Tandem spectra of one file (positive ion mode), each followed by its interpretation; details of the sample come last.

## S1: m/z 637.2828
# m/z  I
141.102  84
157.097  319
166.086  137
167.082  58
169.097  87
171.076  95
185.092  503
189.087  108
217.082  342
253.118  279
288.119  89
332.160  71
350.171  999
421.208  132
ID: Ion C28H41N6O11+, likely [M+H]+ of C28H40N6O11; structure open. tR 2.2 min.
Peak formulas, by exact mass: 141.102 C7H13N2O+ | 157.097 C7H13N2O2+ | 166.086 C9H12NO2+ | 167.082 C8H11N2O2+ | 169.097 C8H13N2O2+ | 171.076 C7H11N2O3+ | 185.092 C8H13N2O3+ | 189.087 C7H13N2O4+ | 217.082 C8H13N2O5+ | 253.118 C12H17N2O4+ | 288.119 C11H18N3O6+ | 332.160 C17H22N3O4+ | 350.171 C17H24N3O5+
Candidates for C28H40N6O11 [M+H]+, with the chance of each: 10% CC(NC(=O)C(CC(=O)O)NC(=O)C(N)C(C)O)C(=O)N1CCCC1C(=O)NC(CO)C(=O)NC(Cc1ccccc1)C(=O)O (in silico) | 90% other

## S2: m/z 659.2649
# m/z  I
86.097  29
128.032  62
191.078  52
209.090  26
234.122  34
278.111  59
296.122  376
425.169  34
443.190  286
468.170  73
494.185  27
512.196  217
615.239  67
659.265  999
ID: Ion C28H40N6NaO11+, likely [M+Na]+ of C28H40N6O11; structure open. tR 2.2 min.
Peak formulas, by exact mass: 86.097 C5H12N+ | 128.032 C3H7NNaO3+ | 209.090 C8H14N2NaO3+ | 234.122 C10H17N3NaO2+ | 278.111 C11H17N3NaO4+ | 296.122 C11H19N3NaO5+ | 468.170 C17H27N5NaO9+ | 494.185 C19H29N5NaO9+ | 512.196 C19H31N5NaO10+ | 659.265 C28H40N6NaO11+ (precursor)

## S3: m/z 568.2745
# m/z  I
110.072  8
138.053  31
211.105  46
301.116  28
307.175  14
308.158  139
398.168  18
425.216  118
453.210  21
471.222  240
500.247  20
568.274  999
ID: Ion C27H39N5NaO7+, likely [M+Na]+ of C27H39N5O7; structure open. tR 2.2 min.
Peak formulas, by exact mass: 138.053 C5H9NNaO2+ | 211.105 C8H16N2NaO3+ | 301.116 C14H18N2NaO4+ | 425.216 C21H30N4NaO4+ | 453.210 C22H30N4NaO5+ | 500.247 C23H35N5NaO6+ loss of C4H4O | 568.274 C27H39N5NaO7+ (precursor)
Candidates for C27H39N5O7 [M+Na]+, with the chance of each: 8% CC(N)C(=O)NC(C(=O)N1CCCC1C(=O)NC(Cc1ccc(O)cc1)C(=O)N1CCCC1C(=O)O)C(C)C | 5% CC(C)CC(N)C(=O)NCC(=O)N1CCCC1C(=O)NC(Cc1ccc(O)cc1)C(=O)N1CCCC1C(=O)O (in silico) | 87% other

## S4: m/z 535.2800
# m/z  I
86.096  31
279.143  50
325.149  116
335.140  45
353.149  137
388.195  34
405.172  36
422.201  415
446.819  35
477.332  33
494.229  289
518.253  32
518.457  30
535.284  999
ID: No annotation. tR 2.2 min.

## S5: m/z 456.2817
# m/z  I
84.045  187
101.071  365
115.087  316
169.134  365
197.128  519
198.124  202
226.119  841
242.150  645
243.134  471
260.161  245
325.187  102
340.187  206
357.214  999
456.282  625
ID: Ion C21H38N5O6+, likely [M+H]+ of C21H37N5O6; structure open. tR 2.2 min.
Peak formulas, by exact mass: 84.045 C4H6NO+ | 101.071 C4H9N2O+ | 115.087 C5H11N2O+ | 169.134 C9H17N2O+ | 197.128 C10H17N2O2+ | 198.124 C9H16N3O2+ | 226.119 C10H16N3O3+ | 242.150 C11H20N3O3+ | 243.134 C11H19N2O4+ | 260.161 C11H22N3O4+ | 325.187 C15H25N4O4+ | 340.187 C16H26N3O5+ | 357.214 C16H29N4O5+ loss of C5H9NO | 456.282 C21H38N5O6+ (precursor)
Candidates for C21H37N5O6 [M+H]+, with the chance of each: 15% CC(C)CC(NC(=O)C(CCC(N)=O)NC(=O)C1CCCN1C(=O)C(N)C(C)C)C(=O)O (in silico) | 5% CCC(C)C(NC(=O)C(CCC(N)=O)NC(=O)C1CCCN1C(=O)C(N)C(C)C)C(=O)O (in silico) | 80% other

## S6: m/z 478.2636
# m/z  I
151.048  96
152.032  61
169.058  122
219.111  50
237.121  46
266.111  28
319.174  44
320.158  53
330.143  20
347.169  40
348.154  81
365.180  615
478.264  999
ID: Ion C21H37N5NaO6+, likely [M+Na]+ of C21H37N5O6; structure open. tR 2.2 min.
Peak formulas, by exact mass: 151.048 C5H8N2NaO2+ | 152.032 C5H7NNaO3+ | 169.058 C5H10N2NaO3+ | 219.111 C10H16N2NaO2+ | 237.121 C10H18N2NaO3+ | 266.111 C10H17N3NaO4+ | 319.174 C14H24N4NaO3+ | 320.158 C14H23N3NaO4+ | 347.169 C15H24N4NaO4+ | 348.154 C15H23N3NaO5+ | 365.180 C15H26N4NaO5+ | 478.264 C21H37N5NaO6+ (precursor)

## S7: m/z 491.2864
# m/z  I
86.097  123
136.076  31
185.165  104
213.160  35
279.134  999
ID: Ion C25H39N4O6+, likely [M+H]+ of C25H38N4O6; structure open. tR 2.2 min.
Peak formulas, by exact mass: 86.097 C5H12N+ | 185.165 C10H21N2O+ | 279.134 C14H19N2O4+
Candidates for C25H38N4O6 [M+H]+, with the chance of each: 5% CCC(C)C(NC(=O)C(N)C(C)C)C(=O)N1CCCC1C(=O)NC(Cc1ccc(O)cc1)C(=O)O (in silico) | 3% CC(C)CC(N)C(=O)NC(C(=O)N1CCCC1C(=O)NC(Cc1ccc(O)cc1)C(=O)O)C(C)C (in silico) | 3% CCC(C)C(N)C(=O)NC(C(=O)N1CCCC1C(=O)NC(Cc1ccc(O)cc1)C(=O)O)C(C)C (in silico) | 3% CC(C)CC(NC(=O)C(N)C(C)C)C(=O)N1CCCC1C(=O)NC(Cc1ccc(O)cc1)C(=O)O (in silico) | 86% other

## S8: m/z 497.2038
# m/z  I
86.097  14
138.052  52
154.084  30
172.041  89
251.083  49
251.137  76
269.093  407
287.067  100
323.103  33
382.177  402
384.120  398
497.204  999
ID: Ion C20H34N4NaO7S+, likely [M+Na]+ of C20H34N4O7S; structure open. tR 2.3 min.
Peak formulas, by exact mass: 138.052 C5H9NNaO2+ | 154.084 C6H13NNaO2+ | 172.041 C5H11NNaO2S+ | 251.137 C11H20N2NaO3+ | 382.177 C16H29N3NaO4S+ | 384.120 C14H23N3NaO6S+ | 497.204 C20H34N4NaO7S+ (precursor)
Candidates for C20H34N4O7S [M+Na]+, with the chance of each: 8% CCC(C)C(NC(=O)C1CCCN1C(=O)C(CCSC)NC(=O)C(N)CC(=O)O)C(=O)O (in silico) | 6% CSCCC(NC(=O)C(N)CC(=O)O)C(=O)N1CCCC1C(=O)NC(CC(C)C)C(=O)O (in silico) | 86% other

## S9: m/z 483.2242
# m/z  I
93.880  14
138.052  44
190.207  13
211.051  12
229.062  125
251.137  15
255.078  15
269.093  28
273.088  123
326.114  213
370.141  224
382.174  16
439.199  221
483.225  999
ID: Ion C20H36N4NaO6S+, likely [M+Na]+ of C20H36N4O6S; structure open. tR 2.3 min.
Peak formulas, by exact mass: 251.137 C11H20N2NaO3+ | 269.093 C10H18N2NaO3S+ | 326.114 C12H21N3NaO4S+ | 370.141 C14H25N3NaO5S+ | 483.225 C20H36N4NaO6S+ (precursor)
Candidates for C20H36N4O6S [M+Na]+, with the chance of each: 6% CSCCC(NC(=O)C(N)C(C)O)C(=O)N1CCCC1C(=O)NC(CC(C)C)C(=O)O (in silico) | 5% CCC(C)C(NC(=O)C1CCCN1C(=O)C(CCSC)NC(=O)C(N)C(C)O)C(=O)O (in silico) | 89% other

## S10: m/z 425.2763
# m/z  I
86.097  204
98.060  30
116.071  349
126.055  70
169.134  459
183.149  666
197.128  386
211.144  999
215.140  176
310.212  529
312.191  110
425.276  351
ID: Ion C21H37N4O5+, likely [M+H]+ of C21H36N4O5; structure open. tR 2.3 min.
Peak formulas, by exact mass: 86.097 C5H12N+ | 116.071 C5H10NO2+ | 126.055 C6H8NO2+ | 169.134 C9H17N2O+ | 183.149 C10H19N2O+ | 197.128 C10H17N2O2+ | 211.144 C11H19N2O2+ | 215.140 C10H19N2O3+ | 310.212 C16H28N3O3+ | 312.191 C15H26N3O4+ | 425.276 C21H37N4O5+ (precursor)
Candidates for C21H36N4O5 [M+H]+, with the chance of each: 14% CC(C)CC(N)C(=O)N1CCCC1C(=O)NC(C(=O)N1CCCC1C(=O)O)C(C)C (in silico) | 4% CCC(C)C(N)C(=O)N1CCCC1C(=O)NC(C(=O)N1CCCC1C(=O)O)C(C)C (in silico) | 82% other

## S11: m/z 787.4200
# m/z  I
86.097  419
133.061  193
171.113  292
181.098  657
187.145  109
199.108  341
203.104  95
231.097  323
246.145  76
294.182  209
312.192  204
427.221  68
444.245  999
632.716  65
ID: Ion C34H59N8O13+, likely [M+H]+ of C34H58N8O13; structure open. tR 2.3 min.
Peak formulas, by exact mass: 86.097 C5H12N+ | 133.061 C4H9N2O3+ | 171.113 C8H15N2O2+ | 181.098 C9H13N2O2+ | 187.145 C9H19N2O2+ | 199.108 C9H15N2O3+ | 203.104 C9H11N6+ | 231.097 C9H15N2O5+ | 246.145 C10H20N3O4+

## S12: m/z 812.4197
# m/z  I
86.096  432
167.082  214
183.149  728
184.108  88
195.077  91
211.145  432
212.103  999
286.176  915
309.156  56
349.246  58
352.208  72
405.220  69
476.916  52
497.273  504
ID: Ion formula C35H58N9O13+; adduct and structure open. tR 2.4 min.
Peak formulas, by exact mass: 86.096 C5H12N+ | 167.082 C8H11N2O2+ | 183.149 C10H19N2O+ | 184.108 C8H14N3O2+ | 195.077 C9H11N2O3+ | 211.145 C11H19N2O2+ | 212.103 C9H14N3O3+ | 286.176 C13H24N3O4+ | 349.246 C16H29N8O+

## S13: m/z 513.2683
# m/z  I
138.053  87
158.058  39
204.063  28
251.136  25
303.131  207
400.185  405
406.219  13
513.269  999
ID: Ion C25H38N4NaO6+, likely [M+Na]+ of C25H38N4O6; structure open. tR 2.4 min.
Peak formulas, by exact mass: 138.053 C5H9NNaO2+ | 158.058 C8H9NNaO+ | 204.063 C9H11NNaO3+ | 251.136 C11H20N2NaO3+ | 400.185 C19H27N3NaO5+ | 513.269 C25H38N4NaO6+ (precursor)
Candidates for C25H38N4O6 [M+Na]+, with the chance of each: 20% tyrosyl-l-valyl-l-prolyl-l-leucine, CC(C)CC(NC(=O)C1CCCN1C(=O)C(NC(=O)C(N)Cc1ccc(O)cc1)C(C)C)C(=O)O | 3% CCC(C)C(NC(=O)C1CCCN1C(=O)C(NC(=O)C(N)Cc1ccc(O)cc1)C(C)C)C(=O)O (in silico) | 77% other

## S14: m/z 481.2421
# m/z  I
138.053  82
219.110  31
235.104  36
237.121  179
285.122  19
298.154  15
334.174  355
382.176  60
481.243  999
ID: Ion C24H34N4NaO5+, likely [M+Na]+ of C24H34N4O5; structure open. tR 2.4 min.
Peak formulas, by exact mass: 138.053 C5H9NNaO2+ | 219.110 C10H16N2NaO2+ | 235.104 C7H15N4O5+ | 237.121 C10H18N2NaO3+ | 285.122 C14H18N2NaO3+ | 298.154 C15H21N3NaO2+ | 334.174 C15H25N3NaO4+ | 382.176 C21H24N3O4+ loss of C3H10NNaO | 481.243 C24H34N4NaO5+ (precursor)
Candidates for C24H34N4O5 [M+Na]+, with the chance of each: 22% CC(C)C(N)C(=O)N1CCCC1C(=O)N1CCCC1C(=O)NC(Cc1ccccc1)C(=O)O (in silico) | 78% other

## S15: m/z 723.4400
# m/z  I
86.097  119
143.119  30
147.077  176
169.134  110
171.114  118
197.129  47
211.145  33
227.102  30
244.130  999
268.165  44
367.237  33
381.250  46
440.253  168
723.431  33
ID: Ion C34H59N8O9+, likely [M+H]+ of C34H58N8O9; structure open. tR 2.4 min.
Peak formulas, by exact mass: 86.097 C5H12N+ | 147.077 C5H11N2O3+ | 169.134 C9H17N2O+ | 197.129 C10H17N2O2+ | 268.165 C13H22N3O3+

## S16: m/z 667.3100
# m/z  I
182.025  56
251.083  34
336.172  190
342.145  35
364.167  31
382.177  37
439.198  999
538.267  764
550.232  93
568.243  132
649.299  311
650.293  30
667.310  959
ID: Ion C28H48N6NaO9S+, likely [M+Na]+ of C28H48N6O9S; structure open. tR 2.5 min.
Peak formulas, by exact mass: 182.025 C6H9NNaO2S+ | 538.267 C23H41N5NaO6S+ | 649.299 C28H46N6NaO8S+ loss of H2O | 667.310 C28H48N6NaO9S+ (precursor)

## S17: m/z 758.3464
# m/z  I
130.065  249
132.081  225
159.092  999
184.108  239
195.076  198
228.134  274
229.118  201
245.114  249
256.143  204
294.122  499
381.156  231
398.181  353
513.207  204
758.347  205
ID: Ion C34H48N9O11+, likely [M+H]+ of C34H47N9O11; structure open. tR 2.5 min.
Peak formulas, by exact mass: 130.065 C9H8N+ | 132.081 C9H10N+ | 159.092 C10H11N2+ | 184.108 C8H14N3O2+ | 195.076 C9H11N2O3+ | 228.134 C10H18N3O3+ | 229.118 C10H17N2O4+ | 256.143 C13H16N6+• | 758.347 C34H48N9O11+ (precursor)

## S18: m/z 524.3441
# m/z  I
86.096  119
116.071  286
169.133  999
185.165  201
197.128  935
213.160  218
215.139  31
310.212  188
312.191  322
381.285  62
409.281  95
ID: Ion C26H46N5O6+, likely [M+H]+ of C26H45N5O6; structure open. tR 2.5 min.
Peak formulas, by exact mass: 86.096 C5H12N+ | 116.071 C5H10NO2+ | 169.133 C9H17N2O+ | 185.165 C10H21N2O+ | 197.128 C10H17N2O2+ | 213.160 C11H21N2O2+ | 310.212 C16H28N3O3+ | 312.191 C15H26N3O4+ | 381.285 C20H37N4O3+ | 409.281 C21H37N4O4+
Candidates for C26H45N5O6 [M+H]+, with the chance of each: 45% CC(C)CC(NC(=O)C(N)C(C)C)C(=O)N1CCCC1C(=O)NC(C(=O)N1CCCC1C(=O)O)C(C)C | 5% CCC(C)C(NC(=O)C(N)C(C)C)C(=O)N1CCCC1C(=O)NC(C(=O)N1CCCC1C(=O)O)C(C)C (in silico) | 50% other

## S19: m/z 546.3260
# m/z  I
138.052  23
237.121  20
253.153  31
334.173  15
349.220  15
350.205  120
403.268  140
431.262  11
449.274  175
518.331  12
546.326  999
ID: Ion C26H45N5NaO6+, likely [M+Na]+ of C26H45N5O6; structure open. tR 2.5 min.
Peak formulas, by exact mass: 138.052 C5H9NNaO2+ | 237.121 C10H18N2NaO3+ | 253.153 C11H22N2NaO3+ | 349.220 C16H30N4NaO3+ | 403.268 C20H36N4NaO3+ | 431.262 C21H36N4NaO4+ | 449.274 C21H38N4NaO5+ loss of C5H7NO | 518.331 C25H45N5NaO5+ loss of CO | 546.326 C26H45N5NaO6+ (precursor)
Candidates for C26H45N5O6 [M+Na]+, with the chance of each: 13% CCC(C)C(N)C(=O)NC(C(=O)N1CCCC1C(=O)NC(C(=O)N1CCCC1C(=O)O)C(C)C)C(C)C (in silico) | 9% CC(C)CC(NC(=O)C(N)C(C)C)C(=O)N1CCCC1C(=O)NC(C(=O)N1CCCC1C(=O)O)C(C)C | 5% CC(C)CC(N)C(=O)NC(C(=O)N1CCCC1C(=O)NC(C(=O)N1CCCC1C(=O)O)C(C)C)C(C)C (in silico) | 73% other

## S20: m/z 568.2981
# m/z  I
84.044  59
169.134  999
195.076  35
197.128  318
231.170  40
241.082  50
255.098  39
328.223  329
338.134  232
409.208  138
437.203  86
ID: Ion C26H42N5O9+, likely [M+H]+ of C26H41N5O9; structure open. Class: Polypeptides. tR 2.5 min.
Peak formulas, by exact mass: 84.044 C4H6NO+ | 169.134 C9H17N2O+ | 197.128 C10H17N2O2+ | 231.170 C11H23N2O3+ | 241.082 C10H13N2O5+ | 328.223 C16H30N3O4+ | 338.134 C15H20N3O6+ | 409.208 C19H29N4O6+ | 437.203 C20H29N4O7+
Candidates for C26H41N5O9 [M+H]+, with the chance of each: 8% CC(C)CC(NC(=O)C(NC(=O)C1CCCN1C(=O)C(CCC(=O)O)NC(=O)C1CCC(=O)N1)C(C)C)C(=O)O (in silico) | 3% CCC(C)C(NC(=O)C(NC(=O)C1CCCN1C(=O)C(CCC(=O)O)NC(=O)C1CCC(=O)N1)C(C)C)C(=O)O (in silico) | 89% other

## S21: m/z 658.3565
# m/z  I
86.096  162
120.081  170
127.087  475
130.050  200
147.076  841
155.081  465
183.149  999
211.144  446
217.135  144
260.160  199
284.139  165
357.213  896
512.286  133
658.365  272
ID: Ion C32H48N7O8+, likely [M+H]+ of C32H47N7O8; structure open. Class: Polypeptides. tR 2.6 min.
Peak formulas, by exact mass: 86.096 C5H12N+ | 120.081 C8H10N+ | 127.087 C6H11N2O+ | 130.050 C5H8NO3+ | 147.076 C5H11N2O3+ | 155.081 C7H11N2O2+ | 183.149 C10H19N2O+ | 211.144 C11H19N2O2+ | 260.160 C11H22N3O4+ | 284.139 C16H18N3O2+ | 357.213 C16H29N4O5+ | 512.286 C27H38N5O5+

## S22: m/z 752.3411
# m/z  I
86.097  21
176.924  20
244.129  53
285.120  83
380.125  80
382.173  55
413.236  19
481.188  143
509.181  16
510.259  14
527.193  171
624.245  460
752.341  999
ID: Ion C35H51N7NaO8S+, likely [M+Na]+ of C35H51N7O8S; structure open. tR 2.6 min.
Peak formulas, by exact mass: 86.097 C5H12N+ | 624.245 C29H39N5NaO7S+ | 752.341 C35H51N7NaO8S+ (precursor)
Candidates for C35H51N7O8S [M+Na]+, with the chance of each: 19% CSCCC(NC(=O)C1CCC(=O)N1)C(=O)N1CCCC1C(=O)NC(Cc1ccccc1)C(=O)N1CCCC1C(=O)NC(CCCCN)C(=O)O (in silico) | 81% other

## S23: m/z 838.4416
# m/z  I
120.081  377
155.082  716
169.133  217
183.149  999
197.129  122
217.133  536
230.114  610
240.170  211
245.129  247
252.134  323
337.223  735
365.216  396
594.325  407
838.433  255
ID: Ion C41H60N9O10+, likely [M+H]+ of C41H59N9O10; structure open. tR 2.6 min.
Peak formulas, by exact mass: 120.081 C8H10N+ | 155.082 C7H11N2O2+ | 169.133 C9H17N2O+ | 183.149 C10H19N2O+ | 197.129 C10H17N2O2+ | 217.133 C13H17N2O+ | 230.114 C9H16N3O4+ | 240.170 C12H22N3O2+ | 245.129 C14H17N2O2+ | 252.134 C12H18N3O3+
Candidates for C41H59N9O10 [M+H]+, with the chance of each: 45% CCC(C)C(NC(=O)C1CCCN1C(=O)CNC(=O)C1CCCN1C(=O)C(Cc1ccccc1)NC(=O)C1CCCN1)C(=O)N1CCCC1C(=O)NC(CC(N)=O)C(=O)O | 4% CC(C)CC(NC(=O)C1CCCN1C(=O)CNC(=O)C1CCCN1C(=O)C(Cc1ccccc1)NC(=O)C1CCCN1)C(=O)N1CCCC1C(=O)NC(CC(N)=O)C(=O)O (in silico) | 51% other

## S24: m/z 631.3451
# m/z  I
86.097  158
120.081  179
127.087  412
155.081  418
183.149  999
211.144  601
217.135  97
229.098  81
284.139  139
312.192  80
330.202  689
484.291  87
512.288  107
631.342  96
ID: Ion C31H47N6O8+, likely [M+H]+ of C31H46N6O8; structure open. tR 2.6 min.
Peak formulas, by exact mass: 86.097 C5H12N+ | 120.081 C8H10N+ | 127.087 C6H11N2O+ | 155.081 C7H11N2O2+ | 183.149 C10H19N2O+ | 211.144 C11H19N2O2+ | 217.135 C13H17N2O+ | 229.098 C13H13N2O2+ | 284.139 C16H18N3O2+ | 312.192 C15H26N3O4+ | 330.202 C15H28N3O5+ | 512.288 C27H38N5O5+ | 631.342 C31H47N6O8+ (precursor)

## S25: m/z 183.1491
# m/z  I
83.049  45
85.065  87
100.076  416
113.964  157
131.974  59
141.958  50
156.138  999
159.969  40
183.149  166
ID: Ion C10H19N2O+, likely [M+H]+ of C10H18N2O; structure open. tR 2.9 min.
Peak formulas, by exact mass: 83.049 C5H7O+ | 85.065 C5H9O+ loss of C5H10N2 | 100.076 C5H10NO+ loss of C5H9N | 156.138 C9H18NO+ loss of HCN | 183.149 C10H19N2O+ (precursor)

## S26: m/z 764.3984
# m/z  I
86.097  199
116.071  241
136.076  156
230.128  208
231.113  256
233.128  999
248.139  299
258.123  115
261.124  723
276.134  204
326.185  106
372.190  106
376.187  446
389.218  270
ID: Ion C39H54N7O9+, likely [M+H]+ of C39H53N7O9; structure open. tR 2.9 min.
Peak formulas, by exact mass: 86.097 C5H12N+ | 116.071 C5H10NO2+ | 136.076 C8H10NO+ | 230.128 C13H16N3O+ | 231.113 C13H15N2O2+ | 233.128 C13H17N2O2+ | 248.139 C13H18N3O2+ | 258.123 C14H16N3O2+ | 261.124 C14H17N2O3+ | 276.134 C14H18N3O3+ | 326.185 C19H24N3O2+

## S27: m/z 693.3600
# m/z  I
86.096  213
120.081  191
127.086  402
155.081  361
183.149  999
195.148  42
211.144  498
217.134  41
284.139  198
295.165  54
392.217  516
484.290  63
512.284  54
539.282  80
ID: Ion C36H49N6O8+, likely [M+H]+ of C36H48N6O8; structure open. Class: Polypeptides. tR 2.9 min.
Peak formulas, by exact mass: 86.096 C5H12N+ | 120.081 C8H10N+ | 127.086 C6H11N2O+ | 155.081 C7H11N2O2+ | 183.149 C10H19N2O+ | 211.144 C11H19N2O2+ | 217.134 C13H17N2O+ | 284.139 C16H18N3O2+ | 295.165 C15H23N2O4+ | 392.217 C20H30N3O5+ | 539.282 C24H39N6O8+

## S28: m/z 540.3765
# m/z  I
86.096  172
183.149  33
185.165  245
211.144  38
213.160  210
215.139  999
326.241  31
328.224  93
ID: Ion C27H50N5O6+, likely [M+H]+ of C27H49N5O6; structure open. tR 2.9 min.
Peak formulas, by exact mass: 86.096 C5H12N+ | 185.165 C10H21N2O+ | 213.160 C11H21N2O2+ | 215.139 C10H19N2O3+ | 328.224 C16H30N3O4+

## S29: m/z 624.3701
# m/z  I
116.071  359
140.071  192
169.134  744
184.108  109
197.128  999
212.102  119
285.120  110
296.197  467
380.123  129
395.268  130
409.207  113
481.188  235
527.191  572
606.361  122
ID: Ion C29H50N7O8+, likely [M+H]+ of C29H49N7O8; structure open. tR 3.0 min.
Peak formulas, by exact mass: 116.071 C5H10NO2+ | 140.071 C7H10NO2+ | 169.134 C9H17N2O+ | 184.108 C8H14N3O2+ | 197.128 C10H17N2O2+ | 212.102 C9H14N3O3+ | 285.120 C11H17N4O5+ | 296.197 C15H26N3O3+ | 380.123 C17H20N2O8+• | 606.361 C29H48N7O7+ loss of H2O

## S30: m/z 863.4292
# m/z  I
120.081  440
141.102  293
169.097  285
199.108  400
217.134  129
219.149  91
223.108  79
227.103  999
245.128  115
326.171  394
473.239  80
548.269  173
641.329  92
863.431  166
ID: Ion C43H59N8O11+, likely [M+H]+ of C43H58N8O11; structure open. tR 3.1 min.
Peak formulas, by exact mass: 120.081 C8H10N+ | 141.102 C7H13N2O+ | 169.097 C8H13N2O2+ | 199.108 C9H15N2O3+ | 217.134 C13H17N2O+ | 219.149 C13H19N2O+ | 223.108 C11H15N2O3+ | 227.103 C10H15N2O4+ | 245.128 C14H17N2O2+ | 326.171 C15H24N3O5+ | 641.329 C32H45N6O8+ | 863.431 C43H59N8O11+ (precursor)

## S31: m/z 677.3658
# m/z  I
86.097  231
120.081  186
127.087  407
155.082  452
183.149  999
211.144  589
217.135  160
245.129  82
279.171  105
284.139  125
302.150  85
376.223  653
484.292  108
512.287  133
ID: Ion C36H49N6O7+, likely [M+H]+ of C36H48N6O7; structure open. Class: Polypeptides. tR 3.3 min.
Peak formulas, by exact mass: 86.097 C5H12N+ | 120.081 C8H10N+ | 127.087 C6H11N2O+ | 155.082 C7H11N2O2+ | 183.149 C10H19N2O+ | 211.144 C11H19N2O2+ | 245.129 C14H17N2O2+ | 279.171 C15H23N2O3+ | 284.139 C16H18N3O2+ | 302.150 C16H20N3O3+ | 376.223 C20H30N3O4+ | 484.292 C26H38N5O4+ | 512.287 C27H38N5O5+

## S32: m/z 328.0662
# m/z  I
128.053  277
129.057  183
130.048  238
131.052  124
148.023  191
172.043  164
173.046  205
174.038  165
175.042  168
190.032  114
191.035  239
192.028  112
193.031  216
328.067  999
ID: No annotation. tR 4.1 min.

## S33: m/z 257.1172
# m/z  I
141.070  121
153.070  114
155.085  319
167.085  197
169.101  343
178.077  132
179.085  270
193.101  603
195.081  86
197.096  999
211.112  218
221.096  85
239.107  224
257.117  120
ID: Ion formula C16H17O3+; adduct and structure open. tR 4.1 min.
Peak formulas, by exact mass: 141.070 C11H9+ | 153.070 C12H9+ | 155.085 C12H11+ | 167.085 C13H11+ loss of C3H6O3 | 169.101 C13H13+ loss of C3H4O3 | 178.077 C14H10+• | 179.085 C14H11+ loss of C2H6O3 | 193.101 C15H13+ loss of CH2O2 + H2O | 195.081 C14H11O+ loss of C2H6O2 | 197.096 C14H13O+ loss of C2H4O2 | 211.112 C15H15O+ loss of CH2O2 | 221.096 C16H13O+ loss of 2 H2O | 239.107 C16H15O2+ loss of H2O | 257.117 C16H17O3+ (precursor)
Candidates, with the chance of each: 7% 2-(6-oxo-7,8,9,10-tetrahydrophenanthren-8a-yl)acetic acid, O=C(O)CC12CCC(=O)C=C1c1ccccc1CC2 as [M+H]+ | 4% 3-[1-(2-carboxyethyl)-4H-naphthalen-1-yl]propanoic acid, O=C(O)CCC1(CCC(=O)O)C=CCc2ccccc21 as [M+H-H2O]+ | 4% 2-(4-methyl-1,2-dihydrobenzo[f]isochromen-4-yl)acetic acid, CC1(CC(=O)O)OCCc2c1ccc1ccccc21 as [M+H]+ | 3% O=C(O)CC1CC2CCc3ccccc3C2=CC1=O as [M+H]+ | 82% other

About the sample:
Organisms in the study include: Pseudomonas, Bacillus
Mass spectrometer: Q Exactive
Study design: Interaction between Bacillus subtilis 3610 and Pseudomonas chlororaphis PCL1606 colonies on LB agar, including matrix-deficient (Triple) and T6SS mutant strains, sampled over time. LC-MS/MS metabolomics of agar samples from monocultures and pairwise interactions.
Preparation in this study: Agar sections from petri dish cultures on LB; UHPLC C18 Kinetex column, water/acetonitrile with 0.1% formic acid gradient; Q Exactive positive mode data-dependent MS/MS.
Medium: LB agar
Time: 24 h
Study: Pseud Bac timecourse 2
